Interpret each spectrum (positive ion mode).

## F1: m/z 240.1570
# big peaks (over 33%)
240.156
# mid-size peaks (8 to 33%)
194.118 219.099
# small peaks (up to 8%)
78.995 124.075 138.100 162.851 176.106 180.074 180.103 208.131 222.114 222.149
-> No annotation. It comes off at 301 s.

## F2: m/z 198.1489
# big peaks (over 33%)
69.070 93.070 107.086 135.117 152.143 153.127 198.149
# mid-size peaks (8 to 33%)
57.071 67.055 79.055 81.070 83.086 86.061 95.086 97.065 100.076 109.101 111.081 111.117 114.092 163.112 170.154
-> Composition C11H20NO2+; not identified further. It comes off at 309 s.
Fragment ions: m/z 57.071 C4H9+ | m/z 67.055 C5H7+ | m/z 69.070 C5H9+ | m/z 79.055 C6H7+ | m/z 81.070 C6H9+ | m/z 83.086 C6H11+ | m/z 86.061 C4H8NO+ | m/z 93.070 C7H9+ | m/z 95.086 C7H11+ | m/z 97.065 C6H9O+ | m/z 100.076 C5H10NO+ (C6H10O lost) | m/z 107.086 C8H11+ (C3H9NO2 lost) | m/z 109.101 C8H13+ (C3H7NO2 lost) | m/z 111.081 C7H11O+ (C4H9NO lost) | m/z 111.117 C8H15+ (C3H5NO2 lost) | m/z 114.092 C6H12NO+ (C5H8O lost) | m/z 135.117 C10H15+ (CH5NO2 lost) | m/z 152.143 C10H18N+ (CH2O2 lost) | m/z 153.127 C10H17O+ (CH3NO lost) | m/z 163.112 C11H15O+ (H2O + NH3 lost) | m/z 170.154 C10H20NO+ (CO lost) | m/z 198.149 C11H20NO2+ precursor
Possible structures (probability): 9% azacyclododecane-2,12-dione, O=C1CCCCCCCCCC(=O)N1 as [M+H]+ | 3% 11-amino-11-oxoundecanoic acid, NC(=O)CCCCCCCCCC(=O)O as [M+H-H2O]+ (in silico) | 88% none of these

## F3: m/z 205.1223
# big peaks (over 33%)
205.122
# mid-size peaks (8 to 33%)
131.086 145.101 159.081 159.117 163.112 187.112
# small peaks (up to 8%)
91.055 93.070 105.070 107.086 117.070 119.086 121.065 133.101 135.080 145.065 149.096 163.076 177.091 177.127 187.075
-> Composition C13H17O2+; not identified further. It comes off at 309 s.
Fragment ions: m/z 91.055 C7H7+ | m/z 93.070 C7H9+ | m/z 105.070 C8H9+ | m/z 107.086 C8H11+ (C5H6O2 lost) | m/z 117.070 C9H9+ (C4H8O2 lost) | m/z 119.086 C9H11+ (C4H6O2 lost) | m/z 121.065 C8H9O+ (C5H8O lost) | m/z 131.086 C10H11+ (C3H6O2 lost) | m/z 133.101 C10H13+ (C3H4O2 lost) | m/z 135.080 C9H11O+ (C4H6O lost) | m/z 145.065 C10H9O+ (C3H8O lost) | m/z 145.101 C11H13+ (C2H4O2 lost) | m/z 149.096 C10H13O+ (C3H4O lost) | m/z 159.081 C11H11O+ (C2H6O lost) | m/z 159.117 C12H15+ (CH2O2 lost) | m/z 163.076 C10H11O2+ (C3H6 lost) | m/z 163.112 C11H15O+ (C2H2O lost) | m/z 177.091 C11H13O2+ (C2H4 lost) | m/z 177.127 C12H17O+ (CO lost) | m/z 187.112 C13H15O+ (H2O lost) | m/z 205.122 C13H17O2+ precursor

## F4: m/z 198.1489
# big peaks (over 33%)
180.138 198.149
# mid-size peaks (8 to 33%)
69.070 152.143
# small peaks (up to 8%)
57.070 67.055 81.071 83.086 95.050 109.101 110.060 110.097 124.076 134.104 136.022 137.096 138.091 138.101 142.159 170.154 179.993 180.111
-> Composition C11H20NO2+; not identified further. It comes off at 283 s.
Fragment ions: m/z 67.055 C5H7+ | m/z 69.070 C5H9+ | m/z 83.086 C6H11+ | m/z 109.101 C8H13+ (C3H7NO2 lost) | m/z 110.060 C6H8NO+ (C5H12O lost) | m/z 110.097 C7H12N+ (C4H8O2 lost) | m/z 124.076 C7H10NO+ (C4H10O lost) | m/z 137.096 C9H13O+ (C2H7NO lost) | m/z 138.091 C8H12NO+ (C3H8O lost) | m/z 142.159 C9H20N+ (C2O2 lost) | m/z 152.143 C10H18N+ (CH2O2 lost) | m/z 180.138 C11H18NO+ (H2O lost) | m/z 198.149 C11H20NO2+ precursor

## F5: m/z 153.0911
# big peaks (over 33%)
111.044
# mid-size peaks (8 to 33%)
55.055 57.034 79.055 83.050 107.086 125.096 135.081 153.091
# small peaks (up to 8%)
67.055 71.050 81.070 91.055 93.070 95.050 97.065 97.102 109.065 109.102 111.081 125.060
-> Composition C9H13O2+; not identified further. May be an in-source fragment. It comes off at 288 s.
Fragment ions: m/z 55.055 C4H7+ (C5H6O2 lost) | m/z 57.034 C3H5O+ (C6H8O lost) | m/z 67.055 C5H7+ (C4H6O2 lost) | m/z 79.055 C6H7+ (C3H6O2 lost) | m/z 81.070 C6H9+ (C3H4O2 lost) | m/z 83.050 C5H7O+ (C4H6O lost) | m/z 93.070 C7H9+ (C2H4O2 lost) | m/z 107.086 C8H11+ (CH2O2 lost) | m/z 111.044 C6H7O2+ (C3H6 lost) | m/z 111.081 C7H11O+ (C2H2O lost) | m/z 125.096 C8H13O+ (CO lost) | m/z 135.081 C9H11O+ (H2O lost) | m/z 153.091 C9H13O2+ precursor

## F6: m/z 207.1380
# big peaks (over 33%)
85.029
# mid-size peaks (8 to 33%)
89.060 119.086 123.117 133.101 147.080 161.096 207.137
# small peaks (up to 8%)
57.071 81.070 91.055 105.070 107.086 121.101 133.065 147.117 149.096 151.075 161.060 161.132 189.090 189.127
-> Composition C13H19O2+; not identified further. It comes off at 263 s.
Fragment ions: m/z 57.071 C4H9+ | m/z 85.029 C4H5O2+ | m/z 105.070 C8H9+ | m/z 107.086 C8H11+ | m/z 119.086 C9H11+ (C4H8O2 lost) | m/z 123.117 C9H15+ (C4H4O2 lost) | m/z 133.101 C10H13+ (C3H6O2 lost) | m/z 147.080 C10H11O+ (C3H8O lost) | m/z 147.117 C11H15+ (C2H4O2 lost) | m/z 151.075 C9H11O2+ (C4H8 lost) | m/z 161.096 C11H13O+ (C2H6O lost) | m/z 161.132 C12H17+ (CH2O2 lost) | m/z 207.137 C13H19O2+ precursor

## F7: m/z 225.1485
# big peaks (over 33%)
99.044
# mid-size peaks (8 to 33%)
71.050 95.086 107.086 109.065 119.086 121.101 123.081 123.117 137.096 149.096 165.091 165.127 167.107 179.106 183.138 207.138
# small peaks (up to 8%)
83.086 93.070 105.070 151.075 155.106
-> Composition C13H21O3+; not identified further. It comes off at 261 s.
Fragment ions: m/z 71.050 C4H7O+ | m/z 83.086 C6H11+ | m/z 93.070 C7H9+ | m/z 95.086 C7H11+ | m/z 99.044 C5H7O2+ | m/z 105.070 C8H9+ | m/z 107.086 C8H11+ | m/z 109.065 C7H9O+ | m/z 119.086 C9H11+ | m/z 121.101 C9H13+ | m/z 123.081 C8H11O+ | m/z 123.117 C9H15+ | m/z 137.096 C9H13O+ (C4H8O2 lost) | m/z 149.096 C10H13O+ (C3H8O2 lost) | m/z 151.075 C9H11O2+ (C4H10O lost) | m/z 155.106 C9H15O2+ (C4H6O lost) | m/z 165.091 C10H13O2+ (C3H8O lost) | m/z 165.127 C11H17O+ (C2H4O2 lost) | m/z 167.107 C10H15O2+ (C3H6O lost) | m/z 179.106 C11H15O2+ (C2H6O lost) | m/z 183.138 C11H19O2+ (C2H2O lost) | m/z 207.138 C13H19O2+ (H2O lost)

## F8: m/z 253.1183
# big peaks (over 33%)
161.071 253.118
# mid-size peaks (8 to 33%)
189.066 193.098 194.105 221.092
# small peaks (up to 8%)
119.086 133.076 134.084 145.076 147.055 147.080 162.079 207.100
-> Likely formula C12H16N2O4 ([M+H]+, ion C12H17N2O4+). It comes off at 290 s.
Fragment ions: m/z 133.076 C8H9N2+ | m/z 147.055 C8H7N2O+ | m/z 161.071 C9H9N2O+ (C3H8O3 lost) | m/z 189.066 C10H9N2O2+ (C2H8O2 lost) | m/z 193.098 C10H13N2O2+ (C2H4O2 lost) | m/z 194.105 C10H14N2O2+• | m/z 221.092 C11H13N2O3+ (CH4O lost) | m/z 253.118 C12H17N2O4+ precursor
Possible structures for C12H16N2O4 [M+H]+ (probability): 11% methyl 3-[5-(3-methoxy-3-oxopropyl)pyrazin-2-yl]propanoate, COC(=O)CCc1cnc(CCC(=O)OC)cn1 | 89% none of these

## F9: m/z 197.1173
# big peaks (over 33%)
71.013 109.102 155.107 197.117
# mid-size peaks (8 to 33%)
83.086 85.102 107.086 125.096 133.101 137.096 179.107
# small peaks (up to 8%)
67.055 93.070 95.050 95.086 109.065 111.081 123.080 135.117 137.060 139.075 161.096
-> Composition C11H17O3+; not identified further. It comes off at 269 s.
Fragment ions: m/z 67.055 C5H7+ | m/z 71.013 C3H3O2+ | m/z 83.086 C6H11+ | m/z 85.102 C6H13+ | m/z 93.070 C7H9+ | m/z 95.050 C6H7O+ | m/z 95.086 C7H11+ | m/z 107.086 C8H11+ (C3H6O3 lost) | m/z 109.065 C7H9O+ (C4H8O2 lost) | m/z 109.102 C8H13+ (C3H4O3 lost) | m/z 111.081 C7H11O+ (C4H6O2 lost) | m/z 123.080 C8H11O+ (C3H6O2 lost) | m/z 125.096 C8H13O+ (C3H4O2 lost) | m/z 133.101 C10H13+ (CH2O2 + H2O lost) | m/z 135.117 C10H15+ (CH2O3 lost) | m/z 137.060 C8H9O2+ (C3H8O lost) | m/z 137.096 C9H13O+ (C2H4O2 lost) | m/z 139.075 C8H11O2+ (C3H6O lost) | m/z 155.107 C9H15O2+ (C2H2O lost) | m/z 161.096 C11H13O+ (2 H2O lost) | m/z 179.107 C11H15O2+ (H2O lost) | m/z 197.117 C11H17O3+ precursor

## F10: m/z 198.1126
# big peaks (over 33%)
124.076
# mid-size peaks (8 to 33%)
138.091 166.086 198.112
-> Likely formula C10H15NO3 ([M+H]+, ion C10H16NO3+). It comes off at 252 s.
Fragment ions: m/z 124.076 C7H10NO+ (C3H6O2 lost) | m/z 138.091 C8H12NO+ (C2H4O2 lost) | m/z 166.086 C9H12NO2+ (CH4O lost) | m/z 198.112 C10H16NO3+ precursor

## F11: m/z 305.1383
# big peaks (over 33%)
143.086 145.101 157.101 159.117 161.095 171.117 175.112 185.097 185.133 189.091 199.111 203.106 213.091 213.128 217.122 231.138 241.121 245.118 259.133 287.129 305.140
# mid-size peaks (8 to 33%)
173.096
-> Composition C17H21O5+; not identified further. It comes off at 265 s.
Fragment ions: m/z 143.086 C11H11+ | m/z 145.101 C11H13+ | m/z 157.101 C12H13+ | m/z 159.117 C12H15+ | m/z 171.117 C13H15+ | m/z 173.096 C12H13O+ | m/z 175.112 C12H15O+ | m/z 185.097 C13H13O+ | m/z 185.133 C14H17+ | m/z 189.091 C12H13O2+ | m/z 199.111 C14H15O+ | m/z 213.091 C14H13O2+ (C3H8O3 lost) | m/z 213.128 C15H17O+ (C2H4O4 lost) | m/z 217.122 C14H17O2+ (C3H4O3 lost) | m/z 231.138 C15H19O2+ (C2H2O3 lost) | m/z 245.118 C15H17O3+ (C2H4O2 lost) | m/z 259.133 C16H19O3+ (CH2O2 lost) | m/z 287.129 C17H19O4+ (H2O lost) | m/z 305.140 C17H21O5+ precursor

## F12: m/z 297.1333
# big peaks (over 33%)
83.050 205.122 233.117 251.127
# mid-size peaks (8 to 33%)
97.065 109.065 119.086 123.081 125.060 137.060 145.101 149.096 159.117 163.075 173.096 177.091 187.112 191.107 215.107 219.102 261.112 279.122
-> Likely formula C15H20O6 ([M+H]+, ion C15H21O6+). It comes off at 277 s.
Fragment ions: m/z 83.050 C5H7O+ | m/z 97.065 C6H9O+ | m/z 109.065 C7H9O+ | m/z 119.086 C9H11+ | m/z 123.081 C8H11O+ | m/z 125.060 C7H9O2+ | m/z 137.060 C8H9O2+ | m/z 145.101 C11H13+ | m/z 149.096 C10H13O+ | m/z 159.117 C12H15+ | m/z 163.075 C10H11O2+ | m/z 173.096 C12H13O+ | m/z 177.091 C11H13O2+ | m/z 187.112 C13H15O+ | m/z 191.107 C12H15O2+ | m/z 205.122 C13H17O2+ (C2H4O4 lost) | m/z 215.107 C14H15O2+ (CH6O4 lost) | m/z 219.102 C13H15O3+ (C2H6O3 lost) | m/z 233.117 C14H17O3+ (CH2O2 + H2O lost) | m/z 261.112 C15H17O4+ (2 H2O lost)

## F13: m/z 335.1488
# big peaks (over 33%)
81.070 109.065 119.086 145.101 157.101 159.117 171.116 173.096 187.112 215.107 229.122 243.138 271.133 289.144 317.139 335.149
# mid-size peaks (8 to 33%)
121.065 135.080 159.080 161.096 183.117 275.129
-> Likely formula C18H22O6 ([M+H]+, ion C18H23O6+). It comes off at 295 s.
Fragment ions: m/z 81.070 C6H9+ | m/z 109.065 C7H9O+ | m/z 119.086 C9H11+ | m/z 121.065 C8H9O+ | m/z 135.080 C9H11O+ | m/z 145.101 C11H13+ | m/z 157.101 C12H13+ | m/z 159.080 C11H11O+ | m/z 159.117 C12H15+ | m/z 161.096 C11H13O+ | m/z 171.116 C13H15+ | m/z 173.096 C12H13O+ | m/z 183.117 C14H15+ | m/z 187.112 C13H15O+ | m/z 215.107 C14H15O2+ | m/z 229.122 C15H17O2+ | m/z 243.138 C16H19O2+ (C2H4O4 lost) | m/z 271.133 C17H19O3+ (CH2O2 + H2O lost) | m/z 275.129 C16H19O4+ (C2H4O2 lost) | m/z 289.144 C17H21O4+ (CH2O2 lost) | m/z 317.139 C18H21O5+ (H2O lost) | m/z 335.149 C18H23O6+ precursor

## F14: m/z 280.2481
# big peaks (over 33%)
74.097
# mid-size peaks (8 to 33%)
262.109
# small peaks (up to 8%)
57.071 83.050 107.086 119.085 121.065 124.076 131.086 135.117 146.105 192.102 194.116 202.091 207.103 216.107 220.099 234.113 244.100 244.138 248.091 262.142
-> Not annotated. It comes off at 266 s.

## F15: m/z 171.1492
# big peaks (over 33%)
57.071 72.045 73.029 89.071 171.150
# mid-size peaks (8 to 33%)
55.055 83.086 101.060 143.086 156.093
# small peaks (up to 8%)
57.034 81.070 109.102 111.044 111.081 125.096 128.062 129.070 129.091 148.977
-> Likely formula C9H18N2O ([M+H]+, ion C9H19N2O+). It comes off at 284 s.
Fragment ions: m/z 55.055 C4H7+ | m/z 57.034 C3H5O+ | m/z 57.071 C4H9+ | m/z 72.045 C3H6NO+ (C6H13N lost) | m/z 83.086 C6H11+ (C3H8N2O lost) | m/z 89.071 C3H9N2O+ (C6H10 lost) | m/z 171.150 C9H19N2O+ precursor
Possible structures for C9H18N2O [M+H]+ (probability): 30% 3-Cyclohexyl-1,1-dimethylurea, CN(C)C(=O)NC1CCCCC1 | 70% none of these

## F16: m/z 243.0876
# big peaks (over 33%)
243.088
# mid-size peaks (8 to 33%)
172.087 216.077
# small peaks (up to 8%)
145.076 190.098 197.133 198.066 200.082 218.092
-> Neutral formula C12H10N4O2 ([M+H]+); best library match lumichrome, SMILES Cc1cc2nc3[nH]c(=O)[nH]c(=O)c3nc2cc1C. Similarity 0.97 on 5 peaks. It comes off at 273 s.
Fragment ions: m/z 172.087 C10H10N3+ (C2HNO2 lost) | m/z 198.066 C11H8N3O+ (CH3NO lost) | m/z 200.082 C11H10N3O+ (HNCO lost) | m/z 216.077 C11H10N3O2+ (HCN lost) | m/z 243.088 C12H11N4O2+ precursor

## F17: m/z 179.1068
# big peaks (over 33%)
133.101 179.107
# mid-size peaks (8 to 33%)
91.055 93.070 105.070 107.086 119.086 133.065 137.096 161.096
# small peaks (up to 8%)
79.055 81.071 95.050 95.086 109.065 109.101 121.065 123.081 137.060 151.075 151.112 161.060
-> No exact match. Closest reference: Dihydrojasmonic Acid, CCCCCC1C(=O)CCC1CC(=O)O ([M+H-2H2O]+ 177.1274), shifted by +1.9793 (+O -CH2). That gives C11H15O2+. Treat the relationship as a lead only. It comes off at 247 s.
Fragment ions: m/z 79.055 C6H7+ | m/z 81.071 C6H9+ (C5H6O2 lost) | m/z 91.055 C7H7+ (C4H8O2 lost) | m/z 93.070 C7H9+ (C4H6O2 lost) | m/z 95.050 C6H7O+ (C5H8O lost) | m/z 95.086 C7H11+ (C4H4O2 lost) | m/z 105.070 C8H9+ (C3H6O2 lost) | m/z 107.086 C8H11+ (C3H4O2 lost) | m/z 109.065 C7H9O+ (C4H6O lost) | m/z 109.101 C8H13+ (C3H2O2 lost) | m/z 119.086 C9H11+ (C2H4O2 lost) | m/z 121.065 C8H9O+ (C3H6O lost) | m/z 123.081 C8H11O+ (C3H4O lost) | m/z 133.065 C9H9O+ (C2H6O lost) | m/z 133.101 C10H13+ (CH2O2 lost) | m/z 137.060 C8H9O2+ (C3H6 lost) | m/z 137.096 C9H13O+ (C2H2O lost) | m/z 151.075 C9H11O2+ (C2H4 lost) | m/z 151.112 C10H15O+ (CO lost) | m/z 161.096 C11H13O+ (H2O lost) | m/z 179.107 C11H15O2+ precursor

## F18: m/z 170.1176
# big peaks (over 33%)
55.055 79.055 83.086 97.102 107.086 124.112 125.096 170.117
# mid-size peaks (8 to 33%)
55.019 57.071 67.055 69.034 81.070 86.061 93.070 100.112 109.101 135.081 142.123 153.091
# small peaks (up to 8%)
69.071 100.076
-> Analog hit: Azelaic acid | O=C(O)CCCCCCCC(=O)O | [M+H-H2O]+ | delta -0.9840 | +HN -O. That gives C9H16NO2+. The link is tentative. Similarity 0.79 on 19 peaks. It comes off at 289 s.
Fragment ions: m/z 55.019 C3H3O+ | m/z 55.055 C4H7+ | m/z 67.055 C5H7+ | m/z 69.034 C4H5O+ | m/z 69.071 C5H9+ | m/z 79.055 C6H7+ (C3H9NO2 lost) | m/z 81.070 C6H9+ (C3H7NO2 lost) | m/z 83.086 C6H11+ (C3H5NO2 lost) | m/z 86.061 C4H8NO+ (C5H8O lost) | m/z 93.070 C7H9+ (C2H7NO2 lost) | m/z 97.102 C7H13+ (C2H3NO2 lost) | m/z 100.112 C6H14N+ (C3H2O2 lost) | m/z 107.086 C8H11+ (CH5NO2 lost) | m/z 124.112 C8H14N+ (CH2O2 lost) | m/z 125.096 C8H13O+ (CH3NO lost) | m/z 135.081 C9H11O+ (H2O + NH3 lost) | m/z 170.117 C9H16NO2+ precursor

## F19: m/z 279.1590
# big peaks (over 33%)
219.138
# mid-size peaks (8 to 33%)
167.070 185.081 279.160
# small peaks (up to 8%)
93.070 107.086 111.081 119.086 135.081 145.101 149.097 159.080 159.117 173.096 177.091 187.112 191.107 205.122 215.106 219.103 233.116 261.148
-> Composition C16H23O4+; not identified further. It comes off at 310 s.
Fragment ions: m/z 111.081 C7H11O+ | m/z 135.081 C9H11O+ | m/z 145.101 C11H13+ | m/z 159.080 C11H11O+ | m/z 159.117 C12H15+ | m/z 167.070 C9H11O3+ | m/z 173.096 C12H13O+ | m/z 177.091 C11H13O2+ | m/z 185.081 C9H13O4+ (C7H10 lost) | m/z 187.112 C13H15O+ (C3H8O3 lost) | m/z 191.107 C12H15O2+ (C4H8O2 lost) | m/z 205.122 C13H17O2+ (C3H6O2 lost) | m/z 215.106 C14H15O2+ (C2H8O2 lost) | m/z 219.138 C14H19O2+ (C2H4O2 lost) | m/z 279.160 C16H23O4+ precursor

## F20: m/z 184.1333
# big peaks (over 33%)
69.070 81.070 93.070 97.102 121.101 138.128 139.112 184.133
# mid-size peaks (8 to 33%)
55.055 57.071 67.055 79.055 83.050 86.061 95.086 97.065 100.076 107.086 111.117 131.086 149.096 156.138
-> Composition C10H18NO2+; not identified further. It comes off at 256 s.
Fragment ions: m/z 55.055 C4H7+ | m/z 57.071 C4H9+ | m/z 67.055 C5H7+ | m/z 69.070 C5H9+ | m/z 79.055 C6H7+ | m/z 81.070 C6H9+ | m/z 83.050 C5H7O+ | m/z 86.061 C4H8NO+ (C6H10O lost) | m/z 93.070 C7H9+ (C3H9NO2 lost) | m/z 95.086 C7H11+ (C3H7NO2 lost) | m/z 97.065 C6H9O+ (C4H9NO lost) | m/z 97.102 C7H13+ (C3H5NO2 lost) | m/z 100.076 C5H10NO+ (C5H8O lost) | m/z 107.086 C8H11+ (C2H7NO2 lost) | m/z 111.117 C8H15+ (C2H3NO2 lost) | m/z 121.101 C9H13+ (CH5NO2 lost) | m/z 131.086 C10H11+ (2 H2O + NH3 lost) | m/z 138.128 C9H16N+ (CH2O2 lost) | m/z 139.112 C9H15O+ (CH3NO lost) | m/z 149.096 C10H13O+ (H2O + NH3 lost) | m/z 156.138 C9H18NO+ (CO lost) | m/z 184.133 C10H18NO2+ precursor

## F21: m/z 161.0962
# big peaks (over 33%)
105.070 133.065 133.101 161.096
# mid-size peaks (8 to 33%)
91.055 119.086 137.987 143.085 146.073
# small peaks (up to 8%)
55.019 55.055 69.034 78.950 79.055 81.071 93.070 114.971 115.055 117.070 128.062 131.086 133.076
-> Composition C11H13O+; not identified further. May be an in-source fragment. May be an in-source fragment of F17. It comes off at 249 s.
Fragment ions: m/z 55.019 C3H3O+ | m/z 55.055 C4H7+ | m/z 69.034 C4H5O+ (C7H8 lost) | m/z 79.055 C6H7+ (C5H6O lost) | m/z 91.055 C7H7+ (C4H6O lost) | m/z 93.070 C7H9+ (C4H4O lost) | m/z 105.070 C8H9+ (C3H4O lost) | m/z 115.055 C9H7+ (C2H6O lost) | m/z 117.070 C9H9+ (C2H4O lost) | m/z 119.086 C9H11+ (C2H2O lost) | m/z 131.086 C10H11+ (CH2O lost) | m/z 133.065 C9H9O+ (C2H4 lost) | m/z 133.101 C10H13+ (CO lost) | m/z 143.085 C11H11+ (H2O lost) | m/z 146.073 C10H10O+• | m/z 161.096 C11H13O+ precursor

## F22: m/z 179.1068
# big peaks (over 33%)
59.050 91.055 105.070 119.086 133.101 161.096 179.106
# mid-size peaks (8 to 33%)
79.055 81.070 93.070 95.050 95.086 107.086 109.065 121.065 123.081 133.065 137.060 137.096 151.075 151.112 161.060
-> Composition C11H15O2+; not identified further. It comes off at 281 s.
Fragment ions: m/z 59.050 C3H7O+ | m/z 79.055 C6H7+ | m/z 81.070 C6H9+ (C5H6O2 lost) | m/z 91.055 C7H7+ (C4H8O2 lost) | m/z 93.070 C7H9+ (C4H6O2 lost) | m/z 95.050 C6H7O+ (C5H8O lost) | m/z 95.086 C7H11+ (C4H4O2 lost) | m/z 105.070 C8H9+ (C3H6O2 lost) | m/z 107.086 C8H11+ (C3H4O2 lost) | m/z 109.065 C7H9O+ (C4H6O lost) | m/z 119.086 C9H11+ (C2H4O2 lost) | m/z 121.065 C8H9O+ (C3H6O lost) | m/z 123.081 C8H11O+ (C3H4O lost) | m/z 133.065 C9H9O+ (C2H6O lost) | m/z 133.101 C10H13+ (CH2O2 lost) | m/z 137.060 C8H9O2+ (C3H6 lost) | m/z 137.096 C9H13O+ (C2H2O lost) | m/z 151.075 C9H11O2+ (C2H4 lost) | m/z 151.112 C10H15O+ (CO lost) | m/z 161.096 C11H13O+ (H2O lost) | m/z 179.106 C11H15O2+ precursor

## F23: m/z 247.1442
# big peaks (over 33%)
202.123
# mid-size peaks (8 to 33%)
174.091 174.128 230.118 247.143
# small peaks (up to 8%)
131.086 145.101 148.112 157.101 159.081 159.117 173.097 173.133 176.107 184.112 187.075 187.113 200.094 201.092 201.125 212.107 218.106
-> Composition C14H19N2O2+; not identified further. It comes off at 256 s.
Fragment ions: m/z 131.086 C10H11+ | m/z 145.101 C11H13+ | m/z 157.101 C12H13+ (C2H6N2O2 lost) | m/z 159.081 C11H11O+ (C3H8N2O lost) | m/z 159.117 C12H15+ (C2H4N2O2 lost) | m/z 173.097 C12H13O+ (C2H6N2O lost) | m/z 174.091 C11H12NO+ (C3H7NO lost) | m/z 174.128 C12H16N+ (C2H3NO2 lost) | m/z 187.113 C13H15O+ (CH4N2O lost) | m/z 202.123 C13H16NO+ (CH3NO lost) | m/z 212.107 C14H14NO+ (H2O + NH3 lost) | m/z 230.118 C14H16NO2+ (NH3 lost) | m/z 247.143 C14H19N2O2+ precursor

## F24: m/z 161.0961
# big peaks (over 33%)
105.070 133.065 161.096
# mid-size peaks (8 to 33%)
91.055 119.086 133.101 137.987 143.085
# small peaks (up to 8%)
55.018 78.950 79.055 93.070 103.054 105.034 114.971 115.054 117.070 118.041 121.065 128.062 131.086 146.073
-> Composition C11H13O+; not identified further. It comes off at 286 s.
Fragment ions: m/z 79.055 C6H7+ (C5H6O lost) | m/z 91.055 C7H7+ (C4H6O lost) | m/z 105.070 C8H9+ (C3H4O lost) | m/z 115.054 C9H7+ (C2H6O lost) | m/z 117.070 C9H9+ (C2H4O lost) | m/z 119.086 C9H11+ (C2H2O lost) | m/z 131.086 C10H11+ (CH2O lost) | m/z 133.065 C9H9O+ (C2H4 lost) | m/z 133.101 C10H13+ (CO lost) | m/z 143.085 C11H11+ (H2O lost) | m/z 161.096 C11H13O+ precursor

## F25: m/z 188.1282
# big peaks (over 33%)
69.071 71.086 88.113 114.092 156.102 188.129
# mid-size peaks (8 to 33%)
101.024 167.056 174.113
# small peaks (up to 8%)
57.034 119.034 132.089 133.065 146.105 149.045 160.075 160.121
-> Likely formula C9H17NO3 ([M+H]+, ion C9H18NO3+). It comes off at 278 s.
Fragment ions: m/z 57.034 C3H5O+ | m/z 69.071 C5H9+ | m/z 71.086 C5H11+ | m/z 88.113 C5H14N+ | m/z 101.024 C4H5O3+ (C5H13N lost) | m/z 114.092 C6H12NO+ (C3H6O2 lost) | m/z 156.102 C8H14NO2+ (CH4O lost) | m/z 174.113 C8H16NO3+ (CH2 lost) | m/z 188.129 C9H18NO3+ precursor

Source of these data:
Source given for the study: environmental samples
MS platform: Q Exactive HF
Preparation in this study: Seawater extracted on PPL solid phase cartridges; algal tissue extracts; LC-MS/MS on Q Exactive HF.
Run details: setting: kelp forest site 2; extract: PPL solid phase extraction; material: seawater dissolved organic matter; water position: Mid_water
Dataset: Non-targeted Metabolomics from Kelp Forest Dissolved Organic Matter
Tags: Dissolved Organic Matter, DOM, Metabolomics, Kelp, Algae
